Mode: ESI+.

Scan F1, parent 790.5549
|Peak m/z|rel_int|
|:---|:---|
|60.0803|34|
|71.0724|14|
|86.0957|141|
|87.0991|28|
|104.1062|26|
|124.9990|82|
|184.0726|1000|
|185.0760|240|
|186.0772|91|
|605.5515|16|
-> C42H81NO10P+; most likely C42H80NO10P as [M+H]+. No structure assigned. (p = 0.93). It comes off at 802 s.

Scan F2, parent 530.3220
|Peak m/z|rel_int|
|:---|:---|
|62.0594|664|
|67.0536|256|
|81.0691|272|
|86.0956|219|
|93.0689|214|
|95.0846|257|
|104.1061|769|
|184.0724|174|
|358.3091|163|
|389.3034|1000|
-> Composition C27H49NO7P+; not identified further. Likely class: Glycerophospholipids. (p = 0.97). It comes off at 802 s.

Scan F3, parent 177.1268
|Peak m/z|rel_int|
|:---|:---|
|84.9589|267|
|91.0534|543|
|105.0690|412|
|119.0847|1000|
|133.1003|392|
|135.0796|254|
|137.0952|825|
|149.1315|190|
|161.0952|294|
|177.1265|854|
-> Composition C12H17O+; not identified further. (p = 0.98). It comes off at 805 s.

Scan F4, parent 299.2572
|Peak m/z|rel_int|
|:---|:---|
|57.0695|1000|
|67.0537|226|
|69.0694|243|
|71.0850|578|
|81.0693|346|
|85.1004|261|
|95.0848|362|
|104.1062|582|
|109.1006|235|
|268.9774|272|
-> Composition C18H35O3+; not identified further. (p = 0.99). It comes off at 807 s.

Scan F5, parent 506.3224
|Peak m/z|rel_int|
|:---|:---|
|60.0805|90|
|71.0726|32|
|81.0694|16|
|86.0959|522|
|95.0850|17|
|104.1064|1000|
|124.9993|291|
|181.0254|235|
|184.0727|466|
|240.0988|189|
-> Lipid: LPC 17:2 (C25H48NO7P, [M+H]+). The chain is known only by its carbons and double bonds. It comes off at 809 s.

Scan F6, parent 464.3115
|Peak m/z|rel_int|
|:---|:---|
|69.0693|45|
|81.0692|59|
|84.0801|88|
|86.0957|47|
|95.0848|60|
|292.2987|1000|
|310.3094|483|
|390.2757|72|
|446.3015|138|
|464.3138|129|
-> C23H47NO6P+; most likely C23H46NO6P as [M+H]+. No structure assigned. (p = 0.97). It comes off at 811 s.
Possible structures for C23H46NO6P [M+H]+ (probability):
  CCCCCC=CCC=CCCCCCCCCNCCOP(=O)(O)OCC(O)CO (in silico) (13%)
  not listed (87%)

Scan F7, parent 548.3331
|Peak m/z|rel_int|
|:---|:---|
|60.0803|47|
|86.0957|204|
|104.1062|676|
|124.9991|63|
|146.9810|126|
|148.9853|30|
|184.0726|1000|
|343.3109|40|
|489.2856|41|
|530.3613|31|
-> Composition C27H51NO8P+; not identified further. (p = 0.94). It comes off at 811 s.

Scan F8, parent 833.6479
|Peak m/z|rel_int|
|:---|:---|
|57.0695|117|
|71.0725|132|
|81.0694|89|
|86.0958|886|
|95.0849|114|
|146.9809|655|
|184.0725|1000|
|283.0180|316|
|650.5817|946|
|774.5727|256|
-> Composition C47H91N2NaO6P+; not identified further. Likely class: Sphingolipids. (p = 0.99). It comes off at 826 s.

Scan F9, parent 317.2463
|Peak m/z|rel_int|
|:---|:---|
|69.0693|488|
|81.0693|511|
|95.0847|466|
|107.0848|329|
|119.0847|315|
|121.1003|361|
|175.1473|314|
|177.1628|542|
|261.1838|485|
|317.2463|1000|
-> Composition C21H33O2+; not identified further. (p = 1.00). It comes off at 827 s.

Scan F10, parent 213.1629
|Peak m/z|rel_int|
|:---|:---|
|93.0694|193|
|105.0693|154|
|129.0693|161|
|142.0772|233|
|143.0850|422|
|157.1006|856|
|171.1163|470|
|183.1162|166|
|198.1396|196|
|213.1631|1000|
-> Composition C16H21+; not identified further. (p = 1.00). It comes off at 827 s.

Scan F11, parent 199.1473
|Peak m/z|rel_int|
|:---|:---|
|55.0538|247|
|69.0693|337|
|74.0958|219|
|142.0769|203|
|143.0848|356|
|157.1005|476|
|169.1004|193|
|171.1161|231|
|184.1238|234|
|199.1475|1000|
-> Composition C15H19+; not identified further. (p = 1.00). It comes off at 827 s.

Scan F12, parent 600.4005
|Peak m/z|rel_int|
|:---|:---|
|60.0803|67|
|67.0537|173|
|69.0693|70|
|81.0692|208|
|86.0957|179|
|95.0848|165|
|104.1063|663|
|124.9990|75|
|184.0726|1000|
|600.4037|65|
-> Fragments are those of a lysophosphatidylcholine. Mass fits LPC 24:4, C32H58NO7P, as [M+H]+. Double-bond position and branching are not determined. It comes off at 828 s.

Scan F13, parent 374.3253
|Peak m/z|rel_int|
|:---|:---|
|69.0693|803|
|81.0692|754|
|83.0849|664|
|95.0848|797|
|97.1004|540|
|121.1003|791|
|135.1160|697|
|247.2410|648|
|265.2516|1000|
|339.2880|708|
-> Level 3: C21H40O4 | [M+NH4]+ | MG 18:1 or isomer. Double-bond position and branching are not determined. It comes off at 828 s.

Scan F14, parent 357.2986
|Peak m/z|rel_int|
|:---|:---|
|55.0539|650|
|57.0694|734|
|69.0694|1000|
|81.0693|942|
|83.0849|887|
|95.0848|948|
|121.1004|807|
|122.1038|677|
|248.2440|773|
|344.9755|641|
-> [M+H]+ of C21H40O4. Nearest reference: MG 18:1; the fit is partial. Double-bond position and branching are not determined. It comes off at 829 s.

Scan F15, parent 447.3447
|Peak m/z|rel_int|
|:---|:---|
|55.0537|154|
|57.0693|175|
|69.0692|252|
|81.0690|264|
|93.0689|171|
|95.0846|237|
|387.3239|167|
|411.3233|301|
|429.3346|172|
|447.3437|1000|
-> Composition C28H47O4+; not identified further. (p = 0.97). It comes off at 829 s.

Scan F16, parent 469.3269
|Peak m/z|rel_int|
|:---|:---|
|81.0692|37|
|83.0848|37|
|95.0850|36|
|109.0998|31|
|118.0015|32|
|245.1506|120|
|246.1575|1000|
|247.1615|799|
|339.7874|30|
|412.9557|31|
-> Composition C28H46NaO4+; not identified further. This ion alone may not settle the call. (p = 0.95). It comes off at 831 s.

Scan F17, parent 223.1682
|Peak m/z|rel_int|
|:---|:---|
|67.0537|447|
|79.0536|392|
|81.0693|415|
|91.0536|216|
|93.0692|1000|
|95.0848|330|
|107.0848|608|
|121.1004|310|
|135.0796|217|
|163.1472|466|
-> Composition C14H23O2+; not identified further. (p = 1.00). It comes off at 832 s.

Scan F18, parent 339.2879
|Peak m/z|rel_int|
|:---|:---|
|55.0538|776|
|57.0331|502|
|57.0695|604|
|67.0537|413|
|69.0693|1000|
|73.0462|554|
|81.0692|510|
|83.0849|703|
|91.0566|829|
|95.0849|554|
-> C21H39O3+; most likely C21H40O4 as [M+H-H2O]+. No structure assigned. Likely class: Glycerolipids. (p = 0.95). It comes off at 833 s.

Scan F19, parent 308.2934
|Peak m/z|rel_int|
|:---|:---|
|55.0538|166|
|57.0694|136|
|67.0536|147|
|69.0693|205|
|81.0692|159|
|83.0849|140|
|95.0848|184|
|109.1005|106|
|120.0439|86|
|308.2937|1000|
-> Composition C20H38NO+; not identified further. (p = 0.97). It comes off at 833 s.

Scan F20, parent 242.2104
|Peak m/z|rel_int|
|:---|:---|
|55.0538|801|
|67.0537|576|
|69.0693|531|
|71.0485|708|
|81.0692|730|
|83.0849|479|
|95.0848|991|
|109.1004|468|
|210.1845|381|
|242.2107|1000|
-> Composition C14H28NO2+; not identified further. (p = 1.00). It comes off at 834 s.

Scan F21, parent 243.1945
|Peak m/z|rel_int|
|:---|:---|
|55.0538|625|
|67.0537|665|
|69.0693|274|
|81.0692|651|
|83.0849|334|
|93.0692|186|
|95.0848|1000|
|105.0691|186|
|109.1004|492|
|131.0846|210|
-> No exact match. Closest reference: FA 18:1;O2 ([M+H-H2O]+ 297.2424), shifted by -54.0470 (-C4H6). That gives C14H27O3+. The scaffold is a hypothesis. It comes off at 835 s.

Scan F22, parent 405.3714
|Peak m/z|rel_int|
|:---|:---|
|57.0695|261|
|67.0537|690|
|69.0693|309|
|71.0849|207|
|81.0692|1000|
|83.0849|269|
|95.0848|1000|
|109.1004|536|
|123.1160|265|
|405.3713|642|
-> Composition C27H49O2+; not identified further. Likely class: Fatty Acyls. (p = 0.92). It comes off at 836 s.

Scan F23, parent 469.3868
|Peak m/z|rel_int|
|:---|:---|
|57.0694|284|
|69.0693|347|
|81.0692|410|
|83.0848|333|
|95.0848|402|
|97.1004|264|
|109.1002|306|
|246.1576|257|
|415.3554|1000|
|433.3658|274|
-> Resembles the [M+H]+ spectrum of MG 24:1 (m/z 441.3938); the precursor differs by +CO. Likely C28H52O5, observed as [M+H]+. The link is tentative. It comes off at 838 s.

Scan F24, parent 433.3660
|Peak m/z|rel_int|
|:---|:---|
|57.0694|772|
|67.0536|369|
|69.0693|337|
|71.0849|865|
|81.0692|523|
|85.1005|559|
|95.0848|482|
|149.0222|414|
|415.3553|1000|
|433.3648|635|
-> Composition C28H49O3+; not identified further. (p = 0.92). It comes off at 840 s.

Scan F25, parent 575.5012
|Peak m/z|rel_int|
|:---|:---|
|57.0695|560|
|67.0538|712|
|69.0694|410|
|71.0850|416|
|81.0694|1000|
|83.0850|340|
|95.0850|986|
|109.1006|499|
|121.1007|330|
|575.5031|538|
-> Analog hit: DG 34:1 | [M+H-H2O]+ | delta -2.0157 | -H2. Ion formula C37H67O4+. The scaffold is a hypothesis. It comes off at 841 s.

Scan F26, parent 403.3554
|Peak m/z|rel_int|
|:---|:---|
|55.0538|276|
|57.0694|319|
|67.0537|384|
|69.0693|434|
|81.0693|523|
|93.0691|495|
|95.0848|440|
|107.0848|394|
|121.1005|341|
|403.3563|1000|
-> Composition C27H47O2+; not identified further. (p = 1.00). It comes off at 843 s.

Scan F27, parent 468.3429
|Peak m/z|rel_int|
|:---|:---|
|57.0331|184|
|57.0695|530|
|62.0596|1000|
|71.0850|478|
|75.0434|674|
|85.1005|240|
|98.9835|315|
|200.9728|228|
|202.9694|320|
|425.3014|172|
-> Composition C23H51NO6P+; not identified further. Likely class: Glycerophospholipids. (p = 1.00). It comes off at 846 s.

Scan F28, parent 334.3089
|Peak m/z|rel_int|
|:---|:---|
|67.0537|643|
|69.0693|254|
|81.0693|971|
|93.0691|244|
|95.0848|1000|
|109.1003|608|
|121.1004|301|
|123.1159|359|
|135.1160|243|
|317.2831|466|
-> Composition C22H40NO+; not identified further. Likely class: Fatty Acyls. (p = 1.00). It comes off at 846 s.

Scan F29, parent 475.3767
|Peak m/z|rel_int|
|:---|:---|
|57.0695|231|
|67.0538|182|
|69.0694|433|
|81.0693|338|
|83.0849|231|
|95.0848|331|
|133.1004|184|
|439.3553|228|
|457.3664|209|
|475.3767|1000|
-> Composition C30H51O4+; not identified further. (p = 0.99). It comes off at 850 s.

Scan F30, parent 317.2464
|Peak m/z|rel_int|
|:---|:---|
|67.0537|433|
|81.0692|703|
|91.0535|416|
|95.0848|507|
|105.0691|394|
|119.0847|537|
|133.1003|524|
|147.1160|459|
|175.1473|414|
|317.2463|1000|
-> Composition C21H33O2+; not identified further. (p = 1.00). It comes off at 852 s.

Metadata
Organism or sample type: Homo sapiens
MS platform: Orbitrap Fusion Lumos
Sample metadata: method: C18 HSS T3, positive mode; extract: cold ethanol protein precipitation; material: plasma (NIST SRM 1950)
Study: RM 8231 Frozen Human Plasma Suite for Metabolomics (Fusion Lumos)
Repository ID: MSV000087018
